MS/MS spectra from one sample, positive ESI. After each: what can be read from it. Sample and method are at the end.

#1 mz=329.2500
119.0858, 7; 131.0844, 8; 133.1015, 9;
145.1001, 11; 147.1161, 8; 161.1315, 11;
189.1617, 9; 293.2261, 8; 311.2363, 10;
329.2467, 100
Composition C22H33O2+; not identified further. (p = 1.00). Eluted at 11.7 min.
Peak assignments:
  119.0858 C9H11+
  131.0844 C10H11+
  133.1015 C10H13+
  145.1001 C11H13+
  147.1161 C11H15+
  161.1315 C12H17+
  189.1617 C14H21+
  293.2261 C22H29+ (loss of 2 H2O)
  311.2363 C22H31O+ (loss of H2O)
  329.2467 C22H33O2+ precursor

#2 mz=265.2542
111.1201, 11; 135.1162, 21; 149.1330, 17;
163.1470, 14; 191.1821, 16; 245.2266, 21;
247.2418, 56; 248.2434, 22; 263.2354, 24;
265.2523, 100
Composition C18H33O+; not identified further. (p = 0.97). Eluted at 11.9 min.
Peak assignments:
  135.1162 C10H15+
  149.1330 C11H17+
  163.1470 C12H19+
  247.2418 C18H31+ (loss of H2O)
  265.2523 C18H33O+ precursor

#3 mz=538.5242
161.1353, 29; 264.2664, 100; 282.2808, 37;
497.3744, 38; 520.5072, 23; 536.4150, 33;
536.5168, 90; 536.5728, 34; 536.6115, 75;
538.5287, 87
Fragments are those of a ceramide. Mass fits Cer 18:1;O2/16:0, C34H67NO3, as [M+H]+. Double-bond positions are not determined. Eluted at 14.0 min.
Peak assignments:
  264.2664 C18H34N+
  282.2808 C18H36NO+
  520.5072 C34H66NO2+ (loss of H2O)

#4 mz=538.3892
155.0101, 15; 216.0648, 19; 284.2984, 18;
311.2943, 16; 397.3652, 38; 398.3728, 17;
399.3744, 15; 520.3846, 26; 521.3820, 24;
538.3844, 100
Level 3: LPE 22:0 | C27H56NO7P | [M+H]+. The spectrum gives chain length, not branching or attachment site. Eluted at 12.2 min.
Peak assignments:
  155.0101 C3H8O5P+
  311.2943 C20H39O2+
  397.3652 C25H49O3+
  538.3844 C27H57NO7P+ precursor

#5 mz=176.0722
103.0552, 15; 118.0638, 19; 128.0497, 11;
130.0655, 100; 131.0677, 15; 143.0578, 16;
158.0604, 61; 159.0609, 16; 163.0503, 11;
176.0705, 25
Likely formula C10H9NO2 ([M+H]+, ion C10H10NO2+). (p = 0.94). Eluted at 3.4 min.
Peak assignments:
  103.0552 C8H7+ (loss of C2H3NO2)
  118.0638 C8H8N+ (loss of C2H2O2)
  128.0497 C9H6N+ (loss of CH4O2)
  130.0655 C9H8N+ (loss of CH2O2)
  158.0604 C10H8NO+ (loss of H2O)
  176.0705 C10H10NO2+ precursor

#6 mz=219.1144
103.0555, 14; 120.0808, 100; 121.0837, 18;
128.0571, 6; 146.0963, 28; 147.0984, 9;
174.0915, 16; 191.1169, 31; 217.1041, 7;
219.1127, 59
Likely formula C12H14N2O2 ([M+H]+, ion C12H15N2O2+). Likely class: Carboxylic acids and derivatives. (p = 0.93). Eluted at 2.9 min.
Structure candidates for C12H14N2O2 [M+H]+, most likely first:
  Cyclo(L-Phe-Ala), CC1NC(=O)C(Cc2ccccc2)NC1=O: 0.45
  not listed: 0.55
Peak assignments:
  103.0555 C8H7+
  120.0808 C8H10N+ (loss of C4H5NO2)
  146.0963 C10H12N+ (loss of C2H3NO2)
  174.0915 C11H12NO+ (loss of CH3NO)
  191.1169 C11H15N2O+ (loss of CO)
  219.1127 C12H15N2O2+ precursor

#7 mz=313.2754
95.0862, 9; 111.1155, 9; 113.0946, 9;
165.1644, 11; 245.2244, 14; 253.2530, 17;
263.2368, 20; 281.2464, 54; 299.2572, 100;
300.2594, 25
Likely formula C19H36O3 ([M+H]+, ion C19H37O3+). Likely class: Fatty Acyls. (p = 0.90). Eluted at 12.2 min.
Structure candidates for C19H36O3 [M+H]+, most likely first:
  Methyl 10-oxooctadecanoate, CCCCCCCCC(=O)CCCCCCCCC(=O)OC: 0.44
  not listed: 0.56
Peak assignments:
  95.0862 C7H11+
  111.1155 C8H15+
  113.0946 C7H13O+
  165.1644 C12H21+
  245.2244 C18H29+ (loss of CH8O3)
  253.2530 C17H33O+ (loss of C2H4O2)
  263.2368 C18H31O+ (loss of CH6O2)
  281.2464 C18H33O2+ (loss of CH4O)
  299.2572 C18H35O3+ (loss of CH2)

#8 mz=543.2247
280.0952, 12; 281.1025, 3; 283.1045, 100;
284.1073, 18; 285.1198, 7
Composition C28H32N4NaO6+; not identified further. (p = 0.98). Eluted at 3.0 min.

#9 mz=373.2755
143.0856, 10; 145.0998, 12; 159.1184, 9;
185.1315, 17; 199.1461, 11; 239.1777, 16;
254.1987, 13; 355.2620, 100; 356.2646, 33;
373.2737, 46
[M+H-2H2O]+ of C24H40O5: cholic acid, CC(CCC(=O)O)C1CCC2C3C(O)CC4CC(O)CCC4(C)C3CC(O)C12C, or an isomer much like it. Likely class: Steroids and steroid derivatives. (p = 0.93). Eluted at 7.1 min.
Structure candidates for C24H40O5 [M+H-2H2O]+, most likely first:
  cholic acid, CC(CCC(=O)O)C1CCC2C3C(O)CC4CC(O)CCC4(C)C3CC(O)C12C: 0.44
  CC(CCC(=O)O)C1CC2C3C(O)CC4CC(O)CCC4(C)C3CC(O)C2(C)C1: 0.04
  CC(CCC(=O)O)C1CCC2C3C(O)CC4CC(O)CCC4(C)C3C(O)CC12C: 0.03
  avicholic acid, CC(CCC(=O)O)C1C(O)CC2C3C(O)CC4CC(O)CCC4(C)C3CCC21C: 0.03
  not listed: 0.46
Peak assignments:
  143.0856 C11H11+
  145.0998 C11H13+
  185.1315 C14H17+
  199.1461 C15H19+
  239.1777 C18H23+
  355.2620 C24H35O2+ (loss of H2O)
  373.2737 C24H37O3+ precursor

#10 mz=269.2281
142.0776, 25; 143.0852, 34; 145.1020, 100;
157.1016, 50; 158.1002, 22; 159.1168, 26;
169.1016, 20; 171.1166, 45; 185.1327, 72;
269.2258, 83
Composition C20H29+; not identified further. (p = 1.00). Eluted at 11.4 min.
Peak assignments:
  143.0852 C11H11+
  145.1020 C11H13+
  157.1016 C12H13+
  159.1168 C12H15+
  169.1016 C13H13+
  171.1166 C13H15+ (loss of C7H14)
  185.1327 C14H17+ (loss of C6H12)
  269.2258 C20H29+ precursor

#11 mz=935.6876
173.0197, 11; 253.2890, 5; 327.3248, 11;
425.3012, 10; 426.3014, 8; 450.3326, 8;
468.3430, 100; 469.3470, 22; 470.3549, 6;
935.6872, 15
Composition C46H101N2O12P2+; not identified further. Likely class: Glycerophospholipids. (p = 0.98). Eluted at 10.3 min.
Peak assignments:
  253.2890 C18H37+
  327.3248 C21H43O2+
  935.6872 C46H101N2O12P2+ precursor

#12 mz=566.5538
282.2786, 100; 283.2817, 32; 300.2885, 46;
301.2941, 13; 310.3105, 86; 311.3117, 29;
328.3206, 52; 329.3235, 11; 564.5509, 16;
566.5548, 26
Likely formula C36H71NO3 ([M+H]+, ion C36H72NO3+). Likely class: Fatty Acyls. (p = 0.91). Eluted at 14.0 min.
Structure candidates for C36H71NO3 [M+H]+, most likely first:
  N-hexadecanoyl-N-(2-hydroxyethyl)octadecanamide, CCCCCCCCCCCCCCCCCC(=O)N(CCO)C(=O)CCCCCCCCCCCCCCC: 0.06
  CCCCCCCCCCCCCCCCCC(=O)NCCOC(=O)CCCCCCCCCCCCCCC (in silico): 0.03
  CCCCCCCCCCCCCCCCCC(=O)OCCNC(=O)CCCCCCCCCCCCCCC (in silico): 0.03
  not listed: 0.88
Peak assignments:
  282.2786 C18H36NO+
  300.2885 C18H38NO2+
  310.3105 C20H40NO+
  328.3206 C20H42NO2+
  566.5548 C36H72NO3+ precursor

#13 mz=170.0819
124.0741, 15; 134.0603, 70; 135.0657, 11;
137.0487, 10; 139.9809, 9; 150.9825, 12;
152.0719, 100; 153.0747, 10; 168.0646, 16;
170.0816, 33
Likely formula C8H11NO3 ([M+H]+, ion C8H12NO3+). (p = 0.91). Eluted at 0.4 min.
Structure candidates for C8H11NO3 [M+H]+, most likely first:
  pyridoxine, Cc1ncc(CO)c(CO)c1O: 0.25
  2,5-bis(hydroxymethyl)-4-methylpyridin-3-ol, Cc1c(CO)cnc(CO)c1O: 0.07
  1-(2-hydroxyethyl)-2H-pyridine-5-carboxylic acid, O=C(O)C1=CN(CCO)CC=C1: 0.04
  not listed: 0.64
Peak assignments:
  124.0741 C7H10NO+ (loss of CH2O2)
  134.0603 C8H8NO+ (loss of 2 H2O)
  152.0719 C8H10NO2+ (loss of H2O)
  170.0816 C8H12NO3+ precursor

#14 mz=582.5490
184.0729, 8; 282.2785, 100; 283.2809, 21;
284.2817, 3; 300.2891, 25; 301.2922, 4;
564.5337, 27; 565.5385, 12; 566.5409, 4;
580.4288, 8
Likely formula C36H71NO4 ([M+H]+, ion C36H72NO4+). (p = 0.96). Eluted at 12.4 min.
Peak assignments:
  282.2785 C18H36NO+
  300.2891 C18H38NO2+
  564.5337 C36H70NO3+ (loss of H2O)

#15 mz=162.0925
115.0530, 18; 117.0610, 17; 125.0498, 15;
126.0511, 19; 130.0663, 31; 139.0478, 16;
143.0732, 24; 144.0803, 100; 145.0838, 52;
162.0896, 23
Likely formula C10H11NO ([M+H]+, ion C10H12NO+). (p = 0.99). Eluted at 4.2 min.
Structure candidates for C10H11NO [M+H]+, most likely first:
  Indole-3-ethanol, OCCc1c[nH]c2ccccc12: 0.10
  not listed: 0.90
Peak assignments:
  115.0530 C9H7+ (loss of CH5NO)
  130.0663 C9H8N+ (loss of CH4O)
  144.0803 C10H10N+ (loss of H2O)
  162.0896 C10H12NO+ precursor

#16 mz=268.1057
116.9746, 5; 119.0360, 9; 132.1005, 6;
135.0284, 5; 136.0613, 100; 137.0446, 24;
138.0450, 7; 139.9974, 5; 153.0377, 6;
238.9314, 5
Likely formula C10H13N5O4 ([M+H]+, ion C10H14N5O4+). (p = 0.91). Eluted at 0.5 min.
Structure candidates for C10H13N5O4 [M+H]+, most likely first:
  Adenosine, Nc1ncnc2c1ncn2C1OC(CO)C(O)C1O: 0.14
  2-(6-aminopurin-9-yl)-5-methoxyoxolane-3,4-diol, COC1OC(n2cnc3c(N)ncnc32)C(O)C1O: 0.07
  2-(hydroxymethyl)-5-(2-imino-1H-purin-9-yl)oxolane-3,4-diol, N=c1nc2c(c[nH]1)ncn2C1OC(CO)C(O)C1O: 0.03
  not listed: 0.76
Peak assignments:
  119.0360 C5H3N4+
  135.0284 C5H3N4O+
  136.0613 C5H6N5+
  137.0446 C5H5N4O+

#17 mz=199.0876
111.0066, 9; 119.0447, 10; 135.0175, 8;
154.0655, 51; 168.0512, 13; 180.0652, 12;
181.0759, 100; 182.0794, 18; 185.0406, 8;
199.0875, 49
Likely formula C12H10N2O ([M+H]+, ion C12H11N2O+). (p = 0.93). Eluted at 3.0 min.
Structure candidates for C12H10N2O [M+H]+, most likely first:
  4-Nitrosodiphenylamine, O=Nc1ccc(Nc2ccccc2)cc1: 0.25
  2-hydroxy-1-methylpyrido[3,4-b]indole, Cc1c2nc3ccccc3c-2ccn1O: 0.03
  9H-pyrido[3,4-b]indol-3-ylmethanol, OCc1cc2c(cn1)[nH]c1ccccc12: 0.03
  not listed: 0.69
Peak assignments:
  154.0655 C11H8N+ (loss of CH3NO)
  181.0759 C12H9N2+ (loss of H2O)
  199.0875 C12H11N2O+ precursor

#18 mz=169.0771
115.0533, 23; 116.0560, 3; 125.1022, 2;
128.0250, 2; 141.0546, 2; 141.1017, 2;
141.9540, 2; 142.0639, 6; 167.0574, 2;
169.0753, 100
Likely formula C11H8N2 ([M+H]+, ion C11H9N2+). (p = 0.98). Eluted at 3.0 min.
Structure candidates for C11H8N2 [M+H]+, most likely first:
  Norharman, c1ccc2c(c1)[nH]c1cnccc12: 0.21
  Carboline, c1ccc2c(c1)[nH]c1ncccc12: 0.12
  C1=Cc2ccnc3cccc(c23)N1: 0.03
  not listed: 0.64
Peak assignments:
  115.0533 C9H7+ (loss of C2H2N2)
  142.0639 C10H8N+ (loss of HCN)
  169.0753 C11H9N2+ precursor

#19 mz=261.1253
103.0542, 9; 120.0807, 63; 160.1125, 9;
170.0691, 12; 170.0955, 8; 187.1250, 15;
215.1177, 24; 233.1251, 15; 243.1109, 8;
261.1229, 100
Likely formula C14H16N2O3 ([M+H]+, ion C14H17N2O3+). Likely class: Carboxylic acids and derivatives. (p = 0.90). Eluted at 2.9 min.
Structure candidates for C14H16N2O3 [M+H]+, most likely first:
  cyclo(Phe-4-Hyp), O=C1C(Cc2ccccc2)N=C(O)C2CC(O)CN12: 0.49
  cyclo(-L-Phe-D-6-Hyp), O=C1C(Cc2ccccc2)N=C(O)C2(O)CCCN12: 0.12
  3S-hydroxylcyclo(S-Pro-S-Phe), O=C1NC(Cc2ccccc2)C(=O)N2C(O)CCC12: 0.07
  O=C1NC(Cc2ccccc2)C(=O)N2CCC(O)C12: 0.04
  not listed: 0.28
Peak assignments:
  103.0542 C8H7+
  120.0807 C8H10N+
  160.1125 C11H14N+
  170.0955 C12H12N+ (loss of C2H5NO3)
  215.1177 C13H15N2O+ (loss of CH2O2)
  243.1109 C14H15N2O2+ (loss of H2O)
  261.1229 C14H17N2O3+ precursor

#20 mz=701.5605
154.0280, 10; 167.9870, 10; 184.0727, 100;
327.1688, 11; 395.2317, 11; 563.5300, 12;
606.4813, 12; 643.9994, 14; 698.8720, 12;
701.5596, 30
sphingomyelin; SM 34:2;O2; C39H77N2O6P; [M+H]+. Sum composition; the individual chains are not resolved. Eluted at 10.9 min.
Peak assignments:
  184.0727 C5H15NO4P+
  395.2317 C17H36N2O6P+
  606.4813 C33H69NO6P+ (loss of C6H9N)
  701.5596 C39H78N2O6P+ precursor

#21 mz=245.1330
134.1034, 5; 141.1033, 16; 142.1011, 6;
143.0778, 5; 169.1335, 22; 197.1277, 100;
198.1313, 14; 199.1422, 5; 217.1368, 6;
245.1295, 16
Best formula C11H20N2O2S as [M+H]+; not identified further. Eluted at 4.2 min.
Peak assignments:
  141.1033 C7H13N2O+
  169.1335 C9H17N2O+ (loss of C2H4OS)
  197.1277 C10H17N2O2+ (loss of CH4S)
  199.1422 C10H19N2O2+ (loss of CH2S)
  217.1368 C10H21N2OS+ (loss of CO)
  245.1295 C11H21N2O2S+ precursor

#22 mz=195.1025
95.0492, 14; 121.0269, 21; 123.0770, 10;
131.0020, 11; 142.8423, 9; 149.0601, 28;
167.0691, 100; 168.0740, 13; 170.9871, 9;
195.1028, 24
Likely formula C11H14O3 ([M+H]+, ion C11H15O3+). (p = 0.96). Eluted at 7.9 min.
Structure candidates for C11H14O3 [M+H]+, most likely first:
  Butyl paraben, CCCCOC(=O)c1ccc(O)cc1: 0.25
  Ethyl 4-ethoxybenzoate, CCOC(=O)c1ccc(OCC)cc1: 0.17
  not listed: 0.58
Peak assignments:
  95.0492 C6H7O+
  121.0269 C7H5O2+ (loss of C4H10O)
  149.0601 C9H9O2+ (loss of C2H6O)
  167.0691 C9H11O3+ (loss of C2H4)
  195.1028 C11H15O3+ precursor

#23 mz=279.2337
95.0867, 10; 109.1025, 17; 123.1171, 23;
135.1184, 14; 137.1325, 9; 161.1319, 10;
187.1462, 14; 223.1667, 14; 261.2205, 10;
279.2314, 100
Composition C18H31O2+; not identified further. (p = 0.99). Eluted at 11.2 min.
Peak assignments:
  95.0867 C7H11+
  109.1025 C8H13+
  123.1171 C9H15+
  135.1184 C10H15+
  137.1325 C10H17+
  161.1319 C12H17+
  223.1667 C14H23O2+ (loss of C4H8)
  261.2205 C18H29O+ (loss of H2O)
  279.2314 C18H31O2+ precursor

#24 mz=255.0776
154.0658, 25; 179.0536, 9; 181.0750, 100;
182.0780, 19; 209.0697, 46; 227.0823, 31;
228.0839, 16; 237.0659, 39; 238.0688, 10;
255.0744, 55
Likely formula C14H10N2O3 ([M+H]+, ion C14H11N2O3+). (p = 0.91). Eluted at 6.0 min.
Structure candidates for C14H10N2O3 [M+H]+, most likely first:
  9H-Pyrido(3,4-b)indole-3-carboxylic acid, 1-acetyl-, CC(=O)c1nc(C(=O)O)cc2c1[nH]c1ccccc12: 0.09
  O=C(O)c1cc2c([nH]c3ccccc32)c(C=CO)n1 (in silico): 0.08
  not listed: 0.83
Peak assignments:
  154.0658 C11H8N+
  181.0750 C12H9N2+ (loss of C2H2O3)
  209.0697 C13H9N2O+ (loss of CH2O2)
  227.0823 C13H11N2O2+ (loss of CO)
  237.0659 C14H9N2O2+ (loss of H2O)
  255.0744 C14H11N2O3+ precursor

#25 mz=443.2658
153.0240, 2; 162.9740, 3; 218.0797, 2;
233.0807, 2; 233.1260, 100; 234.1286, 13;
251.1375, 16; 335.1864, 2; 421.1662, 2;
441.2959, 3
Composition C22H36N4NaO4+; not identified further. (p = 0.97). Eluted at 3.1 min.

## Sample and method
Source given for the study: mixed oral bacterial isolates
Acquired on: maXis
Material: biofilm extract
Title: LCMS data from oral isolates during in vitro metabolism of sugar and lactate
Tags: oral bacteria
